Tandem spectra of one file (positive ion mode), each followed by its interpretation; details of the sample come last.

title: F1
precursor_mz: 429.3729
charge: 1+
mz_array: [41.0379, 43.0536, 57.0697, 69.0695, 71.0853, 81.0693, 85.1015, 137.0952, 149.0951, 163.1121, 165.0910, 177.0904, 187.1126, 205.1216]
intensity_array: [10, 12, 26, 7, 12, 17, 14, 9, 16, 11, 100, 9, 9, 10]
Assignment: Likely formula C29H48O2 ([M+H]+, ion C29H49O2+). (p = 0.84). tR 6.9 min.
Fragment ions: 41.0379: C3H5+; 43.0536: C3H7+; 57.0697: C4H9+; 69.0695: C5H9+; 71.0853: C5H11+; 81.0693: C6H9+; 85.1015: C6H13+; 137.0952: C9H13O+; 149.0951: C10H13O+; 163.1121: C11H15O+; 165.0910: C10H13O2+; 177.0904: C11H13O2+; 187.1126: C13H15O+; 205.1216: C13H17O2+
Possible structures for C29H48O2 [M+H]+ (probability): Cc1c(C)c2c(c(C)c1O)CCC(C)(C=CCC(C)CCCC(C)CCCC(C)C)O2, p=30%; Cc1c(C)c2c(c(C)c1O)CCC(C)(CCCC(C)CCCC(C)CCC1CC1C)O2, p=3%; not listed, p=67%

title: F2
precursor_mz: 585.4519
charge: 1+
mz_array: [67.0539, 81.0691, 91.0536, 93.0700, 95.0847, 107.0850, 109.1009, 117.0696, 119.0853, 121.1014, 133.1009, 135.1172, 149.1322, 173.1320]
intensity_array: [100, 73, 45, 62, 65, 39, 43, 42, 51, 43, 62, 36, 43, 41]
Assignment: Composition C37H61O5+; not identified further. (p = 0.97). tR 6.0 min.
Fragment ions: 67.0539: C5H7+; 81.0691: C6H9+; 91.0536: C7H7+; 93.0700: C7H9+; 95.0847: C7H11+; 107.0850: C8H11+; 109.1009: C8H13+; 117.0696: C9H9+; 119.0853: C9H11+; 121.1014: C9H13+; 133.1009: C10H13+; 135.1172: C10H15+; 149.1322: C11H17+; 173.1320: C13H17+

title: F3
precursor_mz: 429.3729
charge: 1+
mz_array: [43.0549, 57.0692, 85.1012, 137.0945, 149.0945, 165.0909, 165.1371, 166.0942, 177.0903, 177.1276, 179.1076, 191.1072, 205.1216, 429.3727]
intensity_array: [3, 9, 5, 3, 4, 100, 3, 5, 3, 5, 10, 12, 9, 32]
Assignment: Composition C29H49O2+; not identified further. Likely class: Prenol lipids. (p = 0.98). tR 7.0 min.
Fragment ions: 57.0692: C4H9+; 85.1012: C6H13+; 149.0945: C10H13O+; 165.0909: C10H13O2+; 177.1276: C12H17O+; 191.1072: C12H15O2+; 205.1216: C13H17O2+; 429.3727: C29H49O2+ precursor

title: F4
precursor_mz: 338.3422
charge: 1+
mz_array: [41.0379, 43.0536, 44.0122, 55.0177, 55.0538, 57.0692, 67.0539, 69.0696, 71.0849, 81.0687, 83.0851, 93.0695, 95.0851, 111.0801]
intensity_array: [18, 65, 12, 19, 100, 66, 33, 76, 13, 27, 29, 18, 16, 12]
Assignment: Composition C22H44NO+; not identified further. Likely class: Fatty Acyls. (p = 1.00). tR 6.0 min.
Fragment ions: 41.0379: C3H5+; 43.0536: C3H7+; 44.0122: CH2NO+; 55.0177: C3H3O+; 55.0538: C4H7+; 57.0692: C4H9+; 67.0539: C5H7+; 69.0696: C5H9+; 71.0849: C5H11+; 81.0687: C6H9+; 83.0851: C6H11+; 93.0695: C7H9+; 95.0851: C7H11+; 111.0801: C7H11O+

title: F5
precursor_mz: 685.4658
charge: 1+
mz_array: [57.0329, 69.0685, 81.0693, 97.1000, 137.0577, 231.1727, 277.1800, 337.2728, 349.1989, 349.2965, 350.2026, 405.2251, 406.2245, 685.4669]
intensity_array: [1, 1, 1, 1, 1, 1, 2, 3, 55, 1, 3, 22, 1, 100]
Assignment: No annotation. tR 6.4 min.

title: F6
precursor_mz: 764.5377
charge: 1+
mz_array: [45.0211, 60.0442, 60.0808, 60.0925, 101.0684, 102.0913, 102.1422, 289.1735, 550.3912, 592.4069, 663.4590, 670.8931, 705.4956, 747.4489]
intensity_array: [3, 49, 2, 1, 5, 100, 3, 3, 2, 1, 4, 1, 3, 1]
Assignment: No annotation. tR 8.9 min.

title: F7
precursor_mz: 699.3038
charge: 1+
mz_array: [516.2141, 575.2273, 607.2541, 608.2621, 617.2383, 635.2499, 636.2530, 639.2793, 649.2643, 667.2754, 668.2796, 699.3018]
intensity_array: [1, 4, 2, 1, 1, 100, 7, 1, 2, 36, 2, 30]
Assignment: Likely formula C38H42N4O9 ([M+H]+, ion C38H43N4O9+). Likely class: Tetrapyrroles and derivatives. (p = 0.97). tR 5.1 min.
Fragment ions: 635.2499: C36H35N4O7+ (loss of C2H8O2); 667.2754: C37H39N4O8+ (loss of CH4O); 699.3018: C38H43N4O9+ precursor
Possible structures for C38H42N4O9 [M+H]+ (probability): COC(=O)CCC1=C(CC(=O)OC)c2cc3[nH]c(cc4nc(cc5[nH]c(cc1n2)c(CCC(=O)OC)c5CC(=O)OC)C(C)(C)C4=O)c(C)c3C, p=10%; COC(=O)CCC1=C(CC(=O)OC)c2cc3[nH]c(cc4nc(cc5[nH]c(cc1n2)c(CCC(=O)OC)c5CC(=O)OC)C(=O)C4(C)C)c(C)c3C, p=8%; CCc1c(C)c2cc3[nH]c(cc4nc(c(C(C(=O)OC)C(=O)OC)c5nc(cc1[nH]2)C(C)=C5C(=O)OC)C(CCC(=O)OC)C4C)c(C)c3C=O (in silico), p=4%; not listed, p=78%

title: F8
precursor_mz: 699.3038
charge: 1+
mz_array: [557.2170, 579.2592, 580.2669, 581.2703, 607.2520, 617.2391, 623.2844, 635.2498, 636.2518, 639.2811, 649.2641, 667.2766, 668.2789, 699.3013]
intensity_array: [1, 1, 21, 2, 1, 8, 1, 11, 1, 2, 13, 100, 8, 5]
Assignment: Likely formula C38H42N4O9 ([M+H]+, ion C38H43N4O9+). Likely class: Tetrapyrroles and derivatives. (p = 0.92). tR 5.2 min.
Fragment ions: 617.2391: C36H33N4O6+ (loss of C2H10O3); 635.2498: C36H35N4O7+ (loss of C2H8O2); 649.2641: C37H37N4O7+ (loss of CH6O2); 667.2766: C37H39N4O8+ (loss of CH4O); 699.3013: C38H43N4O9+ precursor
Possible structures for C38H42N4O9 [M+H]+ (probability): COC(=O)CCC1=C(CC(=O)OC)c2cc3[nH]c(cc4nc(cc5[nH]c(cc1n2)c(CCC(=O)OC)c5CC(=O)OC)C(C)(C)C4=O)c(C)c3C, p=11%; COC(=O)CCC1=C(CC(=O)OC)c2cc3[nH]c(cc4nc(cc5[nH]c(cc1n2)c(CCC(=O)OC)c5CC(=O)OC)C(=O)C4(C)C)c(C)c3C, p=7%; not listed, p=82%

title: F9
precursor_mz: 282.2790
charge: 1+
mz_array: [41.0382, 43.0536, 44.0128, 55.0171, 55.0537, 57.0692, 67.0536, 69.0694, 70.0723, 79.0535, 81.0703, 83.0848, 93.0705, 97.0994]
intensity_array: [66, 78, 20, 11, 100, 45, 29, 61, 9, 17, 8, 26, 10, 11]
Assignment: Likely formula C18H35NO ([M+H]+, ion C18H36NO+). (p = 0.96). tR 4.6 min.
Fragment ions: 41.0382: C3H5+; 43.0536: C3H7+; 44.0128: CH2NO+; 55.0171: C3H3O+; 55.0537: C4H7+; 57.0692: C4H9+; 67.0536: C5H7+; 69.0694: C5H9+; 79.0535: C6H7+; 81.0703: C6H9+; 83.0848: C6H11+; 93.0705: C7H9+

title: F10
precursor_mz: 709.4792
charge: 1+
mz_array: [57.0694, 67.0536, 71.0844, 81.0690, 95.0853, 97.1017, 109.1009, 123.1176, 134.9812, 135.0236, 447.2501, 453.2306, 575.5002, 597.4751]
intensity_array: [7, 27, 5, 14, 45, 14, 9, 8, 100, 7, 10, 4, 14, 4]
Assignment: Likely formula C38H71O8P ([M+Na]+, ion C38H71NaO8P+). (p = 0.93). tR 8.4 min.
Fragment ions: 57.0694: C4H9+; 67.0536: C5H7+; 71.0844: C5H11+; 81.0690: C6H9+; 95.0853: C7H11+; 97.1017: C7H13+; 109.1009: C8H13+; 123.1176: C9H15+; 134.9812: CH5NaO4P+
Possible structures for C38H71O8P [M+Na]+ (probability): CCCCCC=CCC=CCCCCCCCC(=O)OC(COC(=O)CCCCCCCCCCCCCCC)COP(=O)(O)OC, p=30%; CCCCCCC=CCC=CCCCCCCCC(=O)OC(COC(=O)CCCCCCCCCCCCCC)COP(=O)(O)OC, p=8%; CCCCC=CCC=CCCCCCCCC(=O)OC(COC(=O)CCCCCCCCCCCCCCCC)COP(=O)(O)OC, p=4%; CCCCCC=CCC=CCCCCCCCCCC(=O)OC(COC(=O)CCCCCCCCCCCCC)COP(=O)(O)OC, p=4%; CCCCCC=CCC=CCCCCCCCC(=O)OCC(COP(=O)(O)OC)OC(=O)CCCCCCCCCCCCCCC (in silico), p=3%; not listed, p=51%

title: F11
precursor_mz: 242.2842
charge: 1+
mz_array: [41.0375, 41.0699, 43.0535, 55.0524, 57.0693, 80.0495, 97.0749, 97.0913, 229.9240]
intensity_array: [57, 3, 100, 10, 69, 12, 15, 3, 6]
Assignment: Composition C16H36N+; not identified further. Likely class: Organonitrogen compounds. (p = 1.00). tR 9.8 min.
Fragment ions: 41.0375: C3H5+; 43.0535: C3H7+; 57.0693: C4H9+

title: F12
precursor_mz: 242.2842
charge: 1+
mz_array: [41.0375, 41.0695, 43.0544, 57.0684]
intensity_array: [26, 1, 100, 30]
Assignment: Composition C16H36N+; not identified further. Likely class: Organonitrogen compounds. (p = 1.00). tR 9.8 min.
Fragment ions: 41.0375: C3H5+; 43.0544: C3H7+

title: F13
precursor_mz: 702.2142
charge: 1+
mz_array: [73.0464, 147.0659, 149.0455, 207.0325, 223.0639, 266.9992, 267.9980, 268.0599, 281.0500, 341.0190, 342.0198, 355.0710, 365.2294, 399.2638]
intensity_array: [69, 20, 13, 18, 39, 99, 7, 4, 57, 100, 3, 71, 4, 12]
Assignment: No annotation. tR 6.5 min.

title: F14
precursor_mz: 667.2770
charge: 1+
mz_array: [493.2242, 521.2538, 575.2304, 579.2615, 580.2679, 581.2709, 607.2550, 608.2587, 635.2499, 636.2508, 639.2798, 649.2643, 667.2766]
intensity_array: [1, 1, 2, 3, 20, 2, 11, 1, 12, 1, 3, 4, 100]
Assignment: Likely formula C37H38N4O8 ([M+H]+, ion C37H39N4O8+). Likely class: Tetrapyrroles and derivatives. (p = 0.97). tR 5.1 min.
Fragment ions: 575.2304: C34H31N4O5+ (loss of C3H8O3); 579.2615: C34H35N4O5+ (loss of C3H4O3); 607.2550: C35H35N4O6+ (loss of C2H4O2); 635.2499: C36H35N4O7+ (loss of CH4O); 639.2798: C36H39N4O7+ (loss of CO); 649.2643: C37H37N4O7+ (loss of H2O); 667.2766: C37H39N4O8+ precursor

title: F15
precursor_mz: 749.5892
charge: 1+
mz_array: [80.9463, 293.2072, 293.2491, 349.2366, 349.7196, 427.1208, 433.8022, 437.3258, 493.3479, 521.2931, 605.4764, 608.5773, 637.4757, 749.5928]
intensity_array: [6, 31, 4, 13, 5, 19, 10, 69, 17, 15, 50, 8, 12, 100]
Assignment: No annotation. tR 8.0 min.

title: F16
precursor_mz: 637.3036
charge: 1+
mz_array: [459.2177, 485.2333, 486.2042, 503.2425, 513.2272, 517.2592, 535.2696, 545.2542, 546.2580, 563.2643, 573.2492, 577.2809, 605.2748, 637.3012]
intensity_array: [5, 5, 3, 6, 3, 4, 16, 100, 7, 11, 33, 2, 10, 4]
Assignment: Likely formula C37H40N4O6 ([M+H]+, ion C37H41N4O6+). Likely class: Tetrapyrroles and derivatives. (p = 0.97). tR 5.9 min.
Fragment ions: 535.2696: C33H35N4O3+; 545.2542: C34H33N4O3+ (loss of C3H8O3); 563.2643: C34H35N4O4+ (loss of C3H6O2); 573.2492: C35H33N4O4+ (loss of C2H8O2); 605.2748: C36H37N4O5+ (loss of CH4O); 637.3012: C37H41N4O6+ precursor
Possible structures for C37H40N4O6 [M+H]+ (probability): C=Cc1c(C)c2cc3nc(c(CC(=O)OC)c4nc(cc5[nH]c(cc1[nH]2)c(C)c5CC)C(C)=C4C(=O)OC)C(=CCC(=O)OC)C3C, p=26%; C=Cc1c(C)c2cc3nc(c(CCC(=O)OC)c4nc(cc5[nH]c(cc1[nH]2)c(C)c5CC)C(C)=C4C(=O)OC)C(CCC(=O)O)=C3C, p=3%; not listed, p=71%

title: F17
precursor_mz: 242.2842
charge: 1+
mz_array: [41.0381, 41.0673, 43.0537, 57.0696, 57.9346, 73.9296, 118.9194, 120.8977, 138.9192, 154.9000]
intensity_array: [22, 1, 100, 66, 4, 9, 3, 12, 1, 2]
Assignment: Composition C16H36N+; not identified further. Likely class: Organonitrogen compounds. (p = 1.00). tR 9.8 min.
Fragment ions: 41.0381: C3H5+; 43.0537: C3H7+; 57.0696: C4H9+

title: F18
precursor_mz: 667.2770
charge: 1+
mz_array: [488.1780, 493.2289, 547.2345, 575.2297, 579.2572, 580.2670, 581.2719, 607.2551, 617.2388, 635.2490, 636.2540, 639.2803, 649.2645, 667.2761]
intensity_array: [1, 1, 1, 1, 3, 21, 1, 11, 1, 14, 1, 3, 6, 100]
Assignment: Likely formula C37H38N4O8 ([M+H]+, ion C37H39N4O8+). Likely class: Tetrapyrroles and derivatives. (p = 0.97). tR 5.1 min.
Fragment ions: 575.2297: C34H31N4O5+ (loss of C3H8O3); 579.2572: C34H35N4O5+ (loss of C3H4O3); 607.2551: C35H35N4O6+ (loss of C2H4O2); 635.2490: C36H35N4O7+ (loss of CH4O); 639.2803: C36H39N4O7+ (loss of CO); 649.2645: C37H37N4O7+ (loss of H2O); 667.2761: C37H39N4O8+ precursor

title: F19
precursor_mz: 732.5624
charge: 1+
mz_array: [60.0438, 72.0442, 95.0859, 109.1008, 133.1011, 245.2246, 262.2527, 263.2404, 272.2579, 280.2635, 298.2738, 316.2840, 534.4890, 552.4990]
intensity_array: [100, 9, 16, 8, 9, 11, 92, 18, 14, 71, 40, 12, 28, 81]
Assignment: Likely formula C40H77NO10 ([M+H]+, ion C40H78NO10+). Likely class: Sphingolipids. (p = 0.97). tR 5.7 min.
Fragment ions: 60.0438: C2H6NO+; 72.0442: C3H6NO+; 95.0859: C7H11+; 109.1008: C8H13+; 133.1011: C10H13+; 245.2246: C18H29+; 262.2527: C18H32N+; 272.2579: C16H34NO2+; 280.2635: C18H34NO+; 298.2738: C18H36NO2+; 316.2840: C18H38NO3+; 534.4890: C34H64NO3+; 552.4990: C34H66NO4+

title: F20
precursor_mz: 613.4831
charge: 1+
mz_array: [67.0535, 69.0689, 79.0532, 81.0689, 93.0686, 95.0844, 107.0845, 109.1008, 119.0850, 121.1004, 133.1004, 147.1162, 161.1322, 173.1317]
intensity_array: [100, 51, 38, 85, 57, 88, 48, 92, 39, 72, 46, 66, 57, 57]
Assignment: Composition C39H65O5+; not identified further. Likely class: Glycerolipids. (p = 1.00). tR 5.6 min.
Fragment ions: 67.0535: C5H7+; 69.0689: C5H9+; 79.0532: C6H7+; 81.0689: C6H9+; 93.0686: C7H9+; 95.0844: C7H11+; 107.0845: C8H11+; 109.1008: C8H13+; 119.0850: C9H11+; 121.1004: C9H13+; 133.1004: C10H13+; 147.1162: C11H15+; 161.1322: C12H17+; 173.1317: C13H17+

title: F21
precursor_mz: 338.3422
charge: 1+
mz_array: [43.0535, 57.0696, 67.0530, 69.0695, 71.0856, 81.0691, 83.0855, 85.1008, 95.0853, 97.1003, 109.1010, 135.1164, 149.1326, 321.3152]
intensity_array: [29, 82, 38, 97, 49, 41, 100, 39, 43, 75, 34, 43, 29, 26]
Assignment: Composition C22H44NO+; not identified further. Likely class: Fatty Acyls. (p = 1.00). tR 6.0 min.
Fragment ions: 43.0535: C3H7+; 57.0696: C4H9+; 67.0530: C5H7+; 69.0695: C5H9+; 71.0856: C5H11+; 81.0691: C6H9+; 83.0855: C6H11+; 85.1008: C6H13+; 95.0853: C7H11+; 97.1003: C7H13+; 109.1010: C8H13+; 135.1164: C10H15+; 149.1326: C11H17+; 321.3152: C22H41O+ (loss of NH3)

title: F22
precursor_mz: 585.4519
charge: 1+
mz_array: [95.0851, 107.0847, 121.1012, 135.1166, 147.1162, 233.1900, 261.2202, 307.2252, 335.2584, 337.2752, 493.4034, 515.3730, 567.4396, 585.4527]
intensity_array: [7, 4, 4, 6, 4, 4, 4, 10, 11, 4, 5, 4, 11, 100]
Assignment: Composition C37H61O5+; not identified further. Likely class: Glycerolipids. (p = 0.99). tR 6.0 min.
Fragment ions: 95.0851: C7H11+; 107.0847: C8H11+; 121.1012: C9H13+; 135.1166: C10H15+; 147.1162: C11H15+; 233.1900: C16H25O+; 261.2202: C18H29O+; 307.2252: C19H31O3+; 335.2584: C21H35O3+; 337.2752: C21H37O3+; 493.4034: C34H53O2+ (loss of C3H8O3); 515.3730: C32H51O5+ (loss of C5H10); 567.4396: C37H59O4+ (loss of H2O); 585.4527: C37H61O5+ precursor

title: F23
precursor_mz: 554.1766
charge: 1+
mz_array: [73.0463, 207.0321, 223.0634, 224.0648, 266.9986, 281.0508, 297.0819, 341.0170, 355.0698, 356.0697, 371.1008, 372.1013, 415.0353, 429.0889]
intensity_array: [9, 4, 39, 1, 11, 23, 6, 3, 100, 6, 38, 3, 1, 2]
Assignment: Not annotated. tR 5.2 min.

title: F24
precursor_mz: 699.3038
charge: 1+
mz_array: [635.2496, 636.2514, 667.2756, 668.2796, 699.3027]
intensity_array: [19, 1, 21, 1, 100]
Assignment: Likely formula C38H42N4O9 ([M+H]+, ion C38H43N4O9+). Likely class: Tetrapyrroles and derivatives. (p = 0.97). tR 5.1 min.
Fragment ions: 635.2496: C36H35N4O7+ (loss of C2H8O2); 667.2756: C37H39N4O8+ (loss of CH4O); 699.3027: C38H43N4O9+ precursor
Possible structures for C38H42N4O9 [M+H]+ (probability): COC(=O)CCC1=C(CC(=O)OC)c2cc3[nH]c(cc4nc(cc5[nH]c(cc1n2)c(CCC(=O)OC)c5CC(=O)OC)C(C)(C)C4=O)c(C)c3C, p=10%; COC(=O)CCC1=C(CC(=O)OC)c2cc3[nH]c(cc4nc(cc5[nH]c(cc1n2)c(CCC(=O)OC)c5CC(=O)OC)C(=O)C4(C)C)c(C)c3C, p=8%; CCc1c(C)c2cc3[nH]c(cc4nc(c(C(C(=O)OC)C(=O)OC)c5nc(cc1[nH]2)C(C)=C5C(=O)OC)C(CCC(=O)OC)C4C)c(C)c3C=O (in silico), p=4%; not listed, p=78%

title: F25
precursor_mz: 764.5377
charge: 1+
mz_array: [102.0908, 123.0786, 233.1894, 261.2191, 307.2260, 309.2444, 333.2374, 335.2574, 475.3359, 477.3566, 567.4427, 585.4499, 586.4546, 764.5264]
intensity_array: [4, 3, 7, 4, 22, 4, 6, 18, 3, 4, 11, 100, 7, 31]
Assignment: Unknown. tR 6.1 min.

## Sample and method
Source: Thapsia garganica
Preparation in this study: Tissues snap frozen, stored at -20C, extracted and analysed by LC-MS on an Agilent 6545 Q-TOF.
Study: Thapsia Chemical Defense
Accession: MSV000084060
